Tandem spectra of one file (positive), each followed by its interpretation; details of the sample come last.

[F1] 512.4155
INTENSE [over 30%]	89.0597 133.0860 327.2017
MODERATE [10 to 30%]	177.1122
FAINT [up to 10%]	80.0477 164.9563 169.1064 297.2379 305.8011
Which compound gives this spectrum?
C26H58NO8+; most likely C26H54O8 as [M+NH4]+. No structure assigned. Class: Organooxygen compounds. Confidence 0.96. Elutes at 420 s.
Peak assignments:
- 89.0597 C4H9O2+
- 133.0860 C6H13O3+
- 177.1122 C8H17O4+
- 327.2017 C14H31O8+ (loss of C12H27N)
Chance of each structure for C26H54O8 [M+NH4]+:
- 0.30 Dodecylheptaglycol, CCCCCCCCCCCCOCCOCCOCCOCCOCCOCCOCCO
- 0.05 CCCCCCCCCCC(C)OCCOCCOCCOCCOCCOCCOCCO (in silico)
- 0.65 something else

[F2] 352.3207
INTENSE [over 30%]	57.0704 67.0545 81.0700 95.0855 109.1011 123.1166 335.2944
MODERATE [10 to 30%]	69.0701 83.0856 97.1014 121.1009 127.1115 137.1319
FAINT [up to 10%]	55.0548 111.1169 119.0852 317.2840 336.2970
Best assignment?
C22H42NO2+; most likely C22H38O2 as [M+NH4]+. No structure assigned. Class: Fatty Acyls. Confidence 0.90. Elutes at 449 s.
Peak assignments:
- 55.0548 C4H7+
- 57.0704 C4H9+
- 67.0545 C5H7+
- 69.0701 C5H9+
- 81.0700 C6H9+
- 83.0856 C6H11+
- 95.0855 C7H11+
- 97.1014 C7H13+
- 109.1011 C8H13+
- 111.1169 C8H15+
- 119.0852 C9H11+
- 121.1009 C9H13+
- 123.1166 C9H15+
- 127.1115 C8H15O+
- 137.1319 C10H17+
- 317.2840 C22H37O+ (loss of H2O + NH3)
- 335.2944 C22H39O2+ (loss of NH3)

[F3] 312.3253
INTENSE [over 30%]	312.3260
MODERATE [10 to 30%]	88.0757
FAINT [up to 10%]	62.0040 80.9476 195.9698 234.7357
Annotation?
The ion is C20H42NO+. Confidence 0.91. Elutes at 524 s.
Peak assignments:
- 88.0757 C4H10NO+
- 312.3260 precursor
Chance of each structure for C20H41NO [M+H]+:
- 0.14 4-hexadecylmorpholine, CCCCCCCCCCCCCCCCN1CCOCC1
- 0.86 something else

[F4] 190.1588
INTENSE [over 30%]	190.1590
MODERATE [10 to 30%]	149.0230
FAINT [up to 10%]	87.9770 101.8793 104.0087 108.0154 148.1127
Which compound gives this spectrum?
Unassigned. Elutes at 525 s.

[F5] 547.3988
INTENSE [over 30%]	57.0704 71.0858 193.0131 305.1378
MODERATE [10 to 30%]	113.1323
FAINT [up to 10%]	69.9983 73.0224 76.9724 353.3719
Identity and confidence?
The ion is C33H55O6+. Class: Benzene and substituted derivatives. Confidence 1.00. Elutes at 613 s.
Peak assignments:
- 57.0704 C4H9+
- 71.0858 C5H11+
- 113.1323 C8H17+
- 193.0131 C9H5O5+
- 305.1378 C17H21O5+

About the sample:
Instrument: Q Exactive
Run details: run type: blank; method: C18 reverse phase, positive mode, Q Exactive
Study: ONR Primary - Rat - plasma
Keywords: GNPS, ONR, sleep, metabolomics
